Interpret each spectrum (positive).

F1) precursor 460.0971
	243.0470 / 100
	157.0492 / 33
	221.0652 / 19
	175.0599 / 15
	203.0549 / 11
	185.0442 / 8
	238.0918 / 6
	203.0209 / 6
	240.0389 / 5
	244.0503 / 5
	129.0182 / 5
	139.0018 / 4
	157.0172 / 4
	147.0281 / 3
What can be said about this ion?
Unknown. RT = 0.9 min

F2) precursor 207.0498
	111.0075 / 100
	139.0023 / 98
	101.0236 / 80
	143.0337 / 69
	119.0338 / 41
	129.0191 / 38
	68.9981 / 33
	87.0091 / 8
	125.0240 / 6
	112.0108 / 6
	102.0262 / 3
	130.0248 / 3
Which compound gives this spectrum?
C7H11O7+; most likely C7H10O7 as [M+H]+. No structure assigned. Likely class: Carboxylic acids and derivatives. (p = 1.00). RT = 0.5 min.
Candidates for C7H10O7 [M+H]+, with the chance of each: 2-hydroxy-2-(2-methoxy-2-oxoethyl)butanedioic acid, COC(=O)CC(O)(CC(=O)O)C(=O)O (0.37); 3-Hydroxy-3-(methoxycarbonyl)pentanedioic acid, COC(=O)C(O)(CC(=O)O)CC(=O)O (0.06); other (0.57)
Assigned peaks: 143.0337 C6H7O4+; 125.0240 C6H5O3+; 119.0338 C4H7O4+; 111.0075 C5H3O3+; 101.0236 C4H5O3+

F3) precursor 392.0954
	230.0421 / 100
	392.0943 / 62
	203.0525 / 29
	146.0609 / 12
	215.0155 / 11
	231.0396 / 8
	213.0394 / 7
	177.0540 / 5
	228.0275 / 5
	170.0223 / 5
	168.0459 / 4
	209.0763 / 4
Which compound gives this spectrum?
C16H19NNaO9+; most likely C16H19NO9 as [M+Na]+. No structure assigned. (p = 0.97). RT = 0.6 min.
Candidates for C16H19NO9 [M+Na]+, with the chance of each: O=C(O)CC1(OC2OC(CO)C(O)C(O)C2O)C(=O)Nc2ccccc21 (0.16); other (0.84)
Assigned peaks: 392.0943 precursor; 230.0421 C10H9NNaO4+; 228.0275 C10H7NNaO4+; 215.0155 C6H8NaO7+; 213.0394 C9H9O6+; 203.0525 C6H12NaO6+; 177.0540 C10H9O3+; 146.0609 C9H8NO+

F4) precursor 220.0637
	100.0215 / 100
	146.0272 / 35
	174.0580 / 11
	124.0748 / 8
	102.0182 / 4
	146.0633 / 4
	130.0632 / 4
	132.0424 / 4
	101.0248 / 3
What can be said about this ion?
C8H14NO4S+; most likely C8H13NO4S as [M+H]+. No structure assigned. Likely class: Carboxylic acids and derivatives. (p = 0.98). RT = 0.6 min.
Candidates for C8H13NO4S [M+H]+, with the chance of each: 5-ethoxycarbonylthiomorpholine-3-carboxylic acid, CCOC(=O)C1CSCC(C(=O)O)N1 (0.18); other (0.82)
Assigned peaks: 174.0580 C7H12NO2S+; 146.0633 C6H12NOS+; 146.0272 C5H8NO2S+; 124.0748 C7H10NO+; 102.0182 C3H4NO3+; 100.0215 C4H6NS+

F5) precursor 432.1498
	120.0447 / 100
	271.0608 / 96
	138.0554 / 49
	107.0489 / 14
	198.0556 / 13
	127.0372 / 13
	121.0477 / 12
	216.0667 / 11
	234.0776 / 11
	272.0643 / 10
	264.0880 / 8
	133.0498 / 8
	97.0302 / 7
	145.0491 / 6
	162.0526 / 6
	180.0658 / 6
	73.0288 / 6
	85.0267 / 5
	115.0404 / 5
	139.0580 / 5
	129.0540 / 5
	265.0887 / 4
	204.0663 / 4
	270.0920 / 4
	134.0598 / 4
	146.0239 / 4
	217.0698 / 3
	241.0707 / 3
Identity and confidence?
C18H26NO11+; most likely C18H25NO11 as [M+H]+. No structure assigned. (p = 0.98). RT = 1.7 min.
Candidates for C18H25NO11 [M+H]+, with the chance of each: Nc1ccccc1C(=O)OC1OC(COC2OCC(O)C(O)C2O)C(O)C(O)C1O (in silico) (0.16); Nc1ccccc1C(=O)OC1OC(CO)C(O)C(O)C1OC1OCC(O)C(O)C1O (in silico) (0.04); other (0.80)
Assigned peaks: 271.0608 C15H11O5+; 204.0663 C11H10NO3+; 198.0556 C12H8NO2+; 180.0658 C9H10NO3+; 145.0491 C6H9O4+; 138.0554 C7H8NO2+; 133.0498 C5H9O4+; 129.0540 C6H9O3+; 120.0447 C7H6NO+; 107.0489 C7H7O+; 73.0288 C3H5O2+

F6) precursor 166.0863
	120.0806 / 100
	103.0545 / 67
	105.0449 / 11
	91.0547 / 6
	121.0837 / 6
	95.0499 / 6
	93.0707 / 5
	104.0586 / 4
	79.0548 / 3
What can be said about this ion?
Phenylalanine, C9H11NO2, [M+H]+, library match (level 2). SMILES NC(Cc1ccccc1)C(=O)O. Compound class: Carboxylic acids and derivatives. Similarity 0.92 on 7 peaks. RT = 0.5 min.
Assigned peaks: 120.0806 C8H10N+ phenylalanine immonium; 103.0545 C8H7+; 95.0499 C6H7O+; 93.0707 C7H9+ (*Cc1ccccc1); 91.0547 C7H7+ benzyl/tropylium; 79.0548 C6H7+ (*c1ccccc1)

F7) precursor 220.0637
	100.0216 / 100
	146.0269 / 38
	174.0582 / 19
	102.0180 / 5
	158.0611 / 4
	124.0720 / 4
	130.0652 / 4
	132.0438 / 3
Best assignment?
C8H14NO4S+; most likely C8H13NO4S as [M+H]+. No structure assigned. Likely class: Carboxylic acids and derivatives. (p = 0.98). RT = 0.6 min.
Candidates for C8H13NO4S [M+H]+, with the chance of each: 5-ethoxycarbonylthiomorpholine-3-carboxylic acid, CCOC(=O)C1CSCC(C(=O)O)N1 (0.18); other (0.82)
Assigned peaks: 174.0582 C7H12NO2S+; 146.0269 C5H8NO2S+; 102.0180 C3H4NO3+; 100.0216 C4H6NS+

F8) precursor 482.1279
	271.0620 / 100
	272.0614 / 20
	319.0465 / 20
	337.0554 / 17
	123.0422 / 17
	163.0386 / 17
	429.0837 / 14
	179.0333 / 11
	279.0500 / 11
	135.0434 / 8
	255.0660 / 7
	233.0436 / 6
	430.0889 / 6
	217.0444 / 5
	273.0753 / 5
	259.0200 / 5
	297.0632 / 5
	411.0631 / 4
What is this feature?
Composition C21H24NO12+; not identified further. (p = 0.94). RT = 1.9 min.
Assigned peaks: 337.0554 C15H13O9+; 279.0500 C13H11O7+; 273.0753 C15H13O5+; 272.0614 C7H14NO10+; 255.0660 C15H11O4+; 233.0436 C12H9O5+; 179.0333 C9H7O4+; 163.0386 C9H7O3+; 135.0434 C8H7O2+

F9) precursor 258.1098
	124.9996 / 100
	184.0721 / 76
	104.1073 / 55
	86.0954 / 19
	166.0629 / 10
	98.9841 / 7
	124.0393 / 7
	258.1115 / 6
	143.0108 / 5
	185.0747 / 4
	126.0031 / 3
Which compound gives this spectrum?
Level 2: Glycero-3-phosphocholine | C8H20NO6P | [M+H]+ | C[N+](C)(C)CCOP(=O)([O-])OCC(O)CO. (Lipids and lipid-like molecules / Glycerophospholipids). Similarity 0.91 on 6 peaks. RT = 0.3 min.
Assigned peaks: 258.1115 precursor; 166.0629 C5H13NO3P+ (*P(=O)([O-])OCC[N+](C)(C)C); 124.9996 C2H6O4P+; 104.1073 C5H14NO+ choline; 98.9841 H4O4P+; 86.0954 C5H12N+

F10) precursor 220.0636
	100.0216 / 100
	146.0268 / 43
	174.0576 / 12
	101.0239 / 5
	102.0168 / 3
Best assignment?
C8H14NO4S+; most likely C8H13NO4S as [M+H]+. No structure assigned. Likely class: Carboxylic acids and derivatives. (p = 0.99). RT = 0.7 min.
Candidates for C8H13NO4S [M+H]+, with the chance of each: 5-ethoxycarbonylthiomorpholine-3-carboxylic acid, CCOC(=O)C1CSCC(C(=O)O)N1 (0.18); other (0.82)
Assigned peaks: 174.0576 C7H12NO2S+; 146.0268 C5H8NO2S+; 100.0216 C4H6NS+

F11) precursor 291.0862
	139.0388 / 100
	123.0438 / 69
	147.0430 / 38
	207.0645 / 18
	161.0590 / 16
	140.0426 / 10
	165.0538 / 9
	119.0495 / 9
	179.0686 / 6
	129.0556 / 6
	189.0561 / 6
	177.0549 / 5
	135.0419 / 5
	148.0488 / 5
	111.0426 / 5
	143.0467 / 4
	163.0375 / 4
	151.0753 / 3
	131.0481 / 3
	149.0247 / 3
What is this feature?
C15H14O6, seen as [M+H]+. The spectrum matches epicatechin, c1cc(O)c(O)cc1C1Oc2cc(O)cc(O)c2CC1O (MSI level 2). (Flavonoids). RT = 1.7 min.
Assigned peaks: 207.0645 C11H11O4+; 177.0549 C10H9O3+; 165.0538 C9H9O3+; 161.0590 C10H9O2+; 147.0430 C9H7O2+; 139.0388 C7H7O3+; 131.0481 C9H7O+; 123.0438 C7H7O2+; 119.0495 C8H7O+

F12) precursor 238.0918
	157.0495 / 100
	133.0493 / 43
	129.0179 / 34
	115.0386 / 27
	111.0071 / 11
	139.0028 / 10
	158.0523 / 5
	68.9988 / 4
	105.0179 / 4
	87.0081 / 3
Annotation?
C8H16NO7+; most likely C8H12O7 as [M+NH4]+. No structure assigned. Likely class: Carboxylic acids and derivatives. (p = 0.96). RT = 0.8 min.
Candidates for C8H12O7 [M+NH4]+, with the chance of each: 2-(2-ethoxy-2-oxoethyl)-2-hydroxybutanedioic acid, CCOC(=O)CC(O)(CC(=O)O)C(=O)O (0.24); 3-ethoxycarbonyl-3-hydroxypentanedioic acid, CCOC(=O)C(O)(CC(=O)O)CC(=O)O (0.06); other (0.70)
Assigned peaks: 157.0495 C7H9O4+; 133.0493 C5H9O4+; 129.0179 C5H5O4+; 115.0386 C5H7O3+; 111.0071 C5H3O3+

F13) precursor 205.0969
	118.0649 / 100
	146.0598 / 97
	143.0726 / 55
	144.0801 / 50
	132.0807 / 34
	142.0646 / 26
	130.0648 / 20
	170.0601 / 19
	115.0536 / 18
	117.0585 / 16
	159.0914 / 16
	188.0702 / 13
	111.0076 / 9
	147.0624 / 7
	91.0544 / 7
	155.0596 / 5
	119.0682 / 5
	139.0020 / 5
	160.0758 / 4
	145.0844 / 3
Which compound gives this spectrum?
Putatively Tryptophan (C11H12N2O2, [M+H]+): NC(Cc1c[nH]c2ccccc12)C(=O)O. Belongs to Indoles and derivatives. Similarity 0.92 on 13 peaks. RT = 0.9 min.
Assigned peaks: 188.0702 C11H10NO2+; 170.0601 C11H8NO+; 159.0914 C10H11N2+ tryptophan immonium; 146.0598 C9H8NO+; 144.0801 C10H10N+; 143.0726 C10H9N+•; 142.0646 C10H8N+; 132.0807 C9H10N+ (*Cc1c[nH]c2ccccc12); 130.0648 C9H8N+ indolylmethyl (quinolinium); 118.0649 C8H8N+ (*c1c[nH]c2ccccc12); 115.0536 C9H7+; 91.0544 C7H7+

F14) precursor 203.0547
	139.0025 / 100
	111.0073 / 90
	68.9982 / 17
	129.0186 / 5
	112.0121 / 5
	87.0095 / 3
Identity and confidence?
C8H11O6+; most likely C8H10O6 as [M+H]+. No structure assigned. Likely class: Carboxylic acids and derivatives. (p = 0.90). RT = 0.8 min.
Candidates for C8H10O6 [M+H]+, with the chance of each: Ethyl aconitate, CCOC(=O)C=C(CC(=O)O)C(=O)O (0.30); 3-ethoxycarbonylpent-2-enedioic acid, CCOC(=O)C(=CC(=O)O)CC(=O)O (0.22); 2-(3-ethoxy-3-oxopropylidene)propanedioic acid, CCOC(=O)CC=C(C(=O)O)C(=O)O (0.05); other (0.43)
Assigned peaks: 129.0186 C5H5O4+; 111.0073 C5H3O3+

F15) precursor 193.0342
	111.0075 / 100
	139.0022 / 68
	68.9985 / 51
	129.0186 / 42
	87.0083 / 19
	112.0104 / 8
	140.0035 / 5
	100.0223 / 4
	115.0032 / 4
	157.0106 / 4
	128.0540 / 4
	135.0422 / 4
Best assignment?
C6H8O7, seen as [M+H]+. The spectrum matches Citric acid, O=C(O)CC(O)(CC(=O)O)C(=O)O (MSI level 2). Belongs to Carboxylic acids and derivatives. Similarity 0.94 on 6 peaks. RT = 0.4 min.
Assigned peaks: 129.0186 C5H5O4+; 115.0032 C4H3O4+; 111.0075 C5H3O3+; 87.0083 C3H3O3+

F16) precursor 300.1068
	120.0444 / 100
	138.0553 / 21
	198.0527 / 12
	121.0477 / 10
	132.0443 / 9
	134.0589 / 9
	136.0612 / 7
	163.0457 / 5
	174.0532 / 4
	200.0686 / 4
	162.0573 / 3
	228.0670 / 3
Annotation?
C13H18NO7+; most likely C13H17NO7 as [M+H]+. No structure assigned. (p = 0.98). RT = 1.3 min.
Candidates for C13H17NO7 [M+H]+, with the chance of each: anthraniloyl-O-glucose, Nc1ccccc1C(=O)OC1OC(CO)C(O)C(O)C1O (0.46); O=C(O)c1ccccc1NC1OC(CO)C(O)C(O)C1O (0.06); other (0.48)
Assigned peaks: 198.0527 C9H10O5+•; 138.0553 C7H8NO2+; 136.0612 C4H10NO4+; 132.0443 C8H6NO+; 120.0444 C7H6NO+

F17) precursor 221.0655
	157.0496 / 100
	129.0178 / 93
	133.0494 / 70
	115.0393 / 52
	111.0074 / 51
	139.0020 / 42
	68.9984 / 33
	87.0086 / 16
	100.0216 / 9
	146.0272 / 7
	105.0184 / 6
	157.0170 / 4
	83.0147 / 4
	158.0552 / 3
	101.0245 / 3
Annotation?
C8H13O7+; most likely C8H12O7 as [M+H]+. No structure assigned. Likely class: Carboxylic acids and derivatives. (p = 0.96). RT = 0.8 min.
Candidates for C8H12O7 [M+H]+, with the chance of each: 2-(2-ethoxy-2-oxoethyl)-2-hydroxybutanedioic acid, CCOC(=O)CC(O)(CC(=O)O)C(=O)O (0.40); Citronensauredimethylester, COC(=O)CC(O)(CC(=O)OC)C(=O)O (0.04); 3-ethoxycarbonyl-3-hydroxypentanedioic acid, CCOC(=O)C(O)(CC(=O)O)CC(=O)O (0.03); other (0.53)
Assigned peaks: 157.0496 C7H9O4+; 133.0494 C5H9O4+; 129.0178 C5H5O4+; 115.0393 C5H7O3+; 111.0074 C5H3O3+; 105.0184 C3H5O4+

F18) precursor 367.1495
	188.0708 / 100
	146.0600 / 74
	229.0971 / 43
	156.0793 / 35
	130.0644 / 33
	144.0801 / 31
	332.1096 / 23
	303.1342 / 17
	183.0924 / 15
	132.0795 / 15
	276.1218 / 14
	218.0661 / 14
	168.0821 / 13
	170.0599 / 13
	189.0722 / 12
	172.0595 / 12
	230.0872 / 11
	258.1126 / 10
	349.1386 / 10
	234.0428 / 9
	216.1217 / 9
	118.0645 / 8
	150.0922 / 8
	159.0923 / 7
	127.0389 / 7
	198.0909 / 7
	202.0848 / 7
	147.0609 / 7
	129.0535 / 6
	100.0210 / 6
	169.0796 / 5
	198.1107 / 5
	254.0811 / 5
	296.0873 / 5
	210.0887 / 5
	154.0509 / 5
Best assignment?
C17H22N2O7, [M+H]+: 1-beta-D-Glucopyranosyl-L-tryptophan or an isomer (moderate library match). NC(Cc1cn(C2OC(CO)C(O)C(O)C2O)c2ccccc12)C(=O)O. Belongs to Nucleosides, nucleotides, and analogues > Nucleoside and nucleotide analogues. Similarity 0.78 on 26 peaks. RT = 0.9 min.
Assigned peaks: 303.1342 C16H19N2O4+; 276.1218 C15H18NO4+; 258.1126 C15H16NO3+; 229.0971 C13H13N2O2+; 218.0661 C8H12NO6+; 198.0909 C13H12NO+; 188.0708 C11H10NO2+; 183.0924 C12H11N2+; 172.0595 C7H10NO4+; 170.0599 C11H8NO+; 159.0923 C10H11N2+; 146.0600 C9H8NO+; 144.0801 C10H10N+; 130.0644 C9H8N+; 118.0645 C8H8N+

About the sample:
Source given for the study: food metagenome
Acquired on: maXis
Run details: method: C18 reverse phase, positive ESI, maXis Impact HD; material: food
Title: GFOP - Food - Plate1-26;28
